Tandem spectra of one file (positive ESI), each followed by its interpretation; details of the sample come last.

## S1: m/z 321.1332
m/z 321.1330   999 = precursor / 221.0809   959 = C12H13O4+ / 249.0758   950 = C13H13O5+ loss of C4H8O / 243.0652   855 = C14H11O4+ loss of C3H10O2 / 275.1277   644 = C16H19O4+ loss of CH2O2 / 303.1224   420 = C17H19O5+ loss of H2O / 231.0652   407 = C13H11O4+ loss of C4H10O2 / 247.1329   407 = C15H19O3+ loss of C2H2O3 / 217.0860   374 = C13H13O3+ / 229.1223   336 = C15H17O2+ loss of C2H4O4 / 203.0703   292 = C12H11O3+ / 257.1172   280 = C16H17O3+ loss of CH2O2 + H2O / 171.0803   227 = C12H11O+ / 175.0754   210 = C11H11O2+
Annotation: Composition C17H21O6+; not identified further. Retention time: 253 s.

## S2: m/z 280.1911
m/z 280.1905   999 = precursor / 252.1595   411 = C14H22NO3+ loss of C2H4 / 137.0598   254 = C8H9O2+ / 261.1483   192 / 59.0494   164 = C3H7O+ / 115.0754   158 = C6H11O2+ / 72.0445   106 = C3H6NO+ / 221.1172   106 = C13H17O3+ loss of C3H9N / 165.0548   91 = C9H9O3+ / 234.1123   91 / 149.0235   83 = C8H5O3+ / 153.0912   75 = C9H13O2+ / 262.1513   65 / 263.1275   62
Annotation: Tentative composition C16H26NO3+. Retention time: 253 s.

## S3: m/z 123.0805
m/z 81.0335   999 = C5H5O+ loss of C3H6 / 123.0803   815 = precursor / 95.0855   477 = C7H11+ loss of CO / 95.0492   361 = C6H7O+ loss of C2H4 / 67.0544   314 = C5H7+ loss of C3H4O / 80.0495   275 / 96.0444   174 / 81.0699   114 = C6H9+ loss of C2H2O / 93.0699   99 = C7H9+ loss of CH2O / 55.0546   91 = C4H7+ loss of C4H4O / 79.0543   67 = C6H7+ loss of C2H4O / 79.0179   48 = C5H3O+ loss of C3H8 / 82.0368   43 / 106.0289   37
Annotation: Composition C8H11O+; not identified further. Retention time: 254 s.

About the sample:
Source: Alternaria
Instrument: Q Exactive
Study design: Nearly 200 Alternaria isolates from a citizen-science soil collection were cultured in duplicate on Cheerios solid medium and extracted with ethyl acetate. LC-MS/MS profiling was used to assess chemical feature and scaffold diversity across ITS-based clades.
Time: 3 weeks
Material: fungal culture extract
Method: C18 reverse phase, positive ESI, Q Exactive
Extract: ethyl acetate
Data set: Chemical and Genetic Fungal Diversity
Tags: LCMS, ALTERNARIA
